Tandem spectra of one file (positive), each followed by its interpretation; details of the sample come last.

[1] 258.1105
98.9836   226 H4O4P+ (loss of C8H17NO2); 104.1063   654 C5H14NO+ (loss of C3H7O5P); 115.0368   66; 123.0544   240;
124.9993   999 C2H6O4P+ (loss of C6H15NO2); 130.0522   69; 132.0761   115; 134.0432   153;
136.9303   70; 137.0478   237 C7H7NO2+•; 141.9902   71 CH5NO5P+ (loss of C7H16O); 146.9899   72;
148.0390   74; 159.0233   113; 166.0607   276; 167.9879   94;
174.9941   67; 184.0372   67 C4H11NO5P+ (loss of C4H10O); 184.0723   651 C5H15NO4P+ (loss of C3H6O2); 185.0766   66;
195.9301   104; 227.9818   74
Annotation: The ion is C8H21NO6P+. (p = 0.97). Elutes at 0.3 min.

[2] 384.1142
136.0607   124; 137.0462   15; 137.0594   23; 148.0620   16 C6H6N5+;
162.0768   165; 163.0785   29; 188.0557   181; 189.0573   26;
192.0505   122; 193.0567   16; 196.9480   26; 206.0671   122 C8H8N5O2+ (loss of C6H10O6);
216.0538   18; 234.0600   113; 235.0635   20; 252.0730   999 C9H10N5O4+ (loss of C5H8O4);
253.0748   115; 254.0783   19; 271.1129   17; 295.1949   16;
318.0798   15; 384.1127   43 precursor
Annotation: Neutral formula C14H17N5O8 ([M+H]+); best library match S-N6-succinyladenosine, SMILES n1cnc(NC(CC(=O)O)C(=O)O)c2ncn(C3OC(CO)C(O)C3O)c12. Isomers are not excluded. Elutes at 0.6 min.

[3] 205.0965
91.0542   67 C7H7+ (loss of C4H6N2O2); 115.0532   261 C9H7+ (loss of C2H6N2O2); 116.0590   68; 117.0579   81;
118.0640   999 C8H8N+ (loss of C3H5NO2); 119.0686   35; 127.0565   43; 130.0644   217 C9H8N+ indolylmethyl (quinolinium);
131.0666   88; 132.0801   256 C9H10N+ (loss of C2H3NO2); 133.0834   33; 142.0637   228 C10H8N+ (loss of CH5NO2);
143.0710   353; 144.0795   361 C10H10N+ (loss of CH3NO2); 145.0811   91; 146.0591   721 C9H8NO+ (loss of C2H5NO);
147.0614   135; 158.0816   34; 159.0907   133 C10H11N2+ tryptophan immonium; 170.0596   219 C11H8NO+ (loss of H2O + NH3);
188.0701   85 C11H10NO2+ (loss of NH3); 189.0749   52
Annotation: [M+H]+ of Tryptophan (C11H12N2O2); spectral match. NC(Cc1c[nH]c2ccccc12)C(=O)O. Elutes at 1.0 min.

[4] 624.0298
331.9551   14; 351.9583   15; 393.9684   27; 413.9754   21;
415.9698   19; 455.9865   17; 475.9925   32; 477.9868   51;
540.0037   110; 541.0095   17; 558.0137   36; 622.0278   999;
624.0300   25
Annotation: Unassigned. Elutes at 2.7 min.

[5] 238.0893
89.0502   69; 91.0531   108 C7H7+ (loss of C5H9NO2S); 105.0720   169; 107.0855   605 C8H11+ (loss of C4H5NO2S);
117.0691   122 C9H9+ (loss of C3H7NO2S); 119.0852   155 C9H11+ (loss of C3H5NO2S); 130.0632   79; 131.0711   131;
134.0959   999 C9H12N+ (loss of C3H4O2S); 135.0975   118; 144.0778   134; 145.0887   549 C10H11N+•;
146.0965   207 C10H12N+ (loss of C2H4O2S); 149.0414   294 C9H9S+ (loss of C3H7NO2); 151.0594   236; 156.9019   65;
158.0959   217 C11H12N+ (loss of CH4O2S); 160.1040   74; 166.0868   73 C9H12NO2+ (loss of C3H4S); 175.0598   130;
192.0849   151 C11H14NS+ (loss of CH2O2); 238.0900   160 precursor
Annotation: Ion C12H16NO2S+, likely [M+H]+ of C12H15NO2S; structure open. (p = 0.96). Elutes at 4.2 min.
Possible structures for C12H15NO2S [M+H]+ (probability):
- 2-(3,4-dimethylphenyl)-1,3-thiazolidine-4-carboxylic acid, Cc1ccc(C2NC(C(=O)O)CS2)cc1C: 16%
- 2-(3,5-dimethylphenyl)-1,3-thiazolidine-4-carboxylic acid, Cc1cc(C)cc(C2NC(C(=O)O)CS2)c1: 16%
- not listed: 68%

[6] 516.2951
126.0213   999 C2H8NO3S+; 133.1058   185; 135.1134   175; 145.0991   281;
147.1142   290; 159.1161   436 C12H15+; 161.1320   288 C12H17+; 173.1346   261 C10H21S+;
177.1258   250 C12H17O+; 185.1334   206; 189.1259   248 C13H17O+; 208.0636   213 C7H14NO4S+;
227.1385   236; 314.1421   206 C15H24NO4S+; 319.2403   340 C24H31+ (loss of C2H15NO7S); 320.2410   185;
337.2505   838 C24H33O+ (loss of C2H13NO6S); 355.2620   309 C24H35O2+ (loss of C2H11NO5S); 462.2656   502 C26H40NO4S+ (loss of 3 H2O); 463.2698   174;
480.2733   383 C26H42NO5S+ (loss of 2 H2O); 481.2832   184 C26H43NO5S+•
Annotation: Ion C26H46NO7S+, likely [M+H]+ of C26H45NO7S; structure open. (p = 0.93). Elutes at 5.2 min.
Possible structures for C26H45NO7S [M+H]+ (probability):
- taurohyocholic acid, CC(CCC(=O)NCCS(=O)(=O)O)C1CCC2C3C(O)C(O)C4CC(O)CCC4(C)C3CCC12C: 30%
- CC(CCC(=O)NCCS(=O)(=O)O)C1CCC2C3(O)CCC4CC(O)CCC4(C)C3CC(O)C12C: 5%
- CC(CCC(=O)NCCS(=O)(=O)O)C1CCC2C3CC(O)C4CC(O)CCC4(C)C3CC(O)C12C: 3%
- not listed: 62%

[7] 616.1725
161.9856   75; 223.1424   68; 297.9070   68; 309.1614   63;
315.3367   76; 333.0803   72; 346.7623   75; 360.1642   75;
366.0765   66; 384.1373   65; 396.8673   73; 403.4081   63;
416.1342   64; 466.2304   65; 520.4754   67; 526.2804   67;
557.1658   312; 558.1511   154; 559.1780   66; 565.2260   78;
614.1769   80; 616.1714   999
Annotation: Unassigned. Elutes at 7.2 min.

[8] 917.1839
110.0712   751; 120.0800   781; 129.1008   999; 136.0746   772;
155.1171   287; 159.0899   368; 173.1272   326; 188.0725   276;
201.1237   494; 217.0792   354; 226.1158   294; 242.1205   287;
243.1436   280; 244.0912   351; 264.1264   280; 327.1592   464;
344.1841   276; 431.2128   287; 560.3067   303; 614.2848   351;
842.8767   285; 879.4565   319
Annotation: Unknown. Elutes at 7.7 min.

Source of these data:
Sample origin: Mus musculus
Instrument: maXis
Study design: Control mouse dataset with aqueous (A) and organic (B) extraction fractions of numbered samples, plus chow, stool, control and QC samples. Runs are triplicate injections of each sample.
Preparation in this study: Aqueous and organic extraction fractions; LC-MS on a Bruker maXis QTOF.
Sample metadata: extract: aqueous
Dataset: Mouse dataset
